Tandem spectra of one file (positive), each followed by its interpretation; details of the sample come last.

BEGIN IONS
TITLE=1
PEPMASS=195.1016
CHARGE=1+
83.0849 59 C6H11+
95.0495 315 C6H7O+
112.0058 99
121.0279 124 C7H5O2+
123.0842 245
134.9464 117
135.0444 81 C8H7O2+
135.0637 124
147.9564 92
149.0172 106
161.9938 92
167.0301 92
167.0709 999 C9H11O3+
168.0849 117
170.9801 73
172.0880 135
180.9966 92
193.0379 62
193.1121 150
195.0986 465
END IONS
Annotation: Ion C11H15O3+, likely [M+H]+ of C11H14O3; structure open. Eluted at 5.0 min.
Structure candidates for C11H14O3 [M+H]+, most likely first: Butyl paraben, CCCCOC(=O)c1ccc(O)cc1, p=13%; Ethyl 4-ethoxybenzoate, CCOC(=O)c1ccc(OCC)cc1, p=7%; other, p=80%

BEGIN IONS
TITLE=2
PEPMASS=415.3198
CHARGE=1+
79.0545 60 C6H7+
95.0856 78 C7H11+
133.0516 99
145.0988 93
157.1027 70
159.1189 70
169.1011 91 C13H13+
183.0322 76
187.1446 78
193.9225 60
209.1295 74
213.1645 76 C16H21+
225.0287 58
227.1457 130
228.9691 68
229.1251 85
235.1664 74
237.1690 64
239.1747 103
241.1933 122 C18H25+
249.1917 64
254.1983 80
263.1813 68
277.2259 62
287.1986 145 C19H27O2+
305.2491 64 C20H33O2+
320.2450 91
337.2528 256 C24H33O+
338.2515 76
355.2617 95 C24H35O2+
397.3116 999 C27H41O2+
398.3122 607
404.8097 62
413.2303 70
413.2617 114
415.3182 503 C27H43O3+ (precursor)
END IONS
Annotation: Composition C27H43O3+; not identified further. Class: Steroids and steroid derivatives. Eluted at 5.8 min.

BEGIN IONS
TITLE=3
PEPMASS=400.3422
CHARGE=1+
85.0273 156 C4H5O2+
104.1019 8
106.0525 11
109.1011 10 C8H13+
111.1164 11 C8H15+
121.1035 9
124.9990 8
134.0675 14
135.0779 9
139.1467 8
144.1053 30
197.9823 9
199.0728 10
241.0952 11
266.0756 11
268.2271 14 C16H30NO2+
284.2813 18
296.2994 9
307.1671 15
317.1661 9
331.2130 10
340.6693 11
341.1507 24
341.2665 61 C20H37O4+
341.9175 15
342.2611 20
343.9698 9
374.2605 14
376.9920 12
377.7606 10
379.0330 9
396.2395 10
398.2043 18
398.2588 11
398.3253 60
400.3419 999 C23H46NO4+ (precursor)
END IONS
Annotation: Composition C23H46NO4+; not identified further. Eluted at 6.2 min.

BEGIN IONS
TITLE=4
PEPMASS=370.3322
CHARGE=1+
86.0968 391 C5H12N+
95.0837 63
132.1009 999 C6H14NO2+
151.9475 66
181.0821 69
233.0219 63
247.1676 54
254.0836 54
285.0105 63
295.1212 72
312.1677 60
324.3138 79
325.3280 76
334.3296 50
351.1898 85
352.3066 63
358.8777 50
364.2139 76
368.1989 60
END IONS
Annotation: Composition C22H44NO3+; not identified further. Eluted at 7.4 min.

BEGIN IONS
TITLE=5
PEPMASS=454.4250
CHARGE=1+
81.0692 63 C6H9+
90.9719 73
121.1039 44
138.1273 180 C9H16N+
139.1321 48
146.0179 50
166.0799 46
166.1238 216 C10H16NO+
173.0156 50
182.8880 52
184.1326 413 C10H18NO2+
184.8798 48
185.1191 48
216.9191 57
226.9405 52
252.8731 44
258.9486 40
268.2931 59
269.3019 48
270.3083 260
271.3232 94
316.9601 48
338.3324 40
373.1642 50
407.6748 67
408.4231 201 C27H54NO+
409.4223 67
410.4231 55
413.2604 88
431.9274 44
433.8071 48
434.7824 44
436.4160 999 C28H54NO2+
437.3700 42
437.4185 233
454.4263 940 C28H56NO3+ (precursor)
END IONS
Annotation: Composition C28H56NO3+; not identified further. Eluted at 8.2 min.
Structure candidates for C28H55NO3 [M+H]+, most likely first: 10-(octadecylamino)-10-oxodecanoic acid, CCCCCCCCCCCCCCCCCCNC(=O)CCCCCCCCC(=O)O, p=15%; other, p=85%

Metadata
Source: Homo sapiens
Instrument: impact
Preparation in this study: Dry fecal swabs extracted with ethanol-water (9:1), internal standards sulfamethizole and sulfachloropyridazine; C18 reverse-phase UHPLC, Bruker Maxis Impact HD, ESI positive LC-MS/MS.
This injection: extract: ethanol-water (9:1); clinical group: healthy; method: C18 reverse phase, ESI positive, Maxis Impact HD; time: day 0; material: feces
Project: Malawi Legume Study
MassIVE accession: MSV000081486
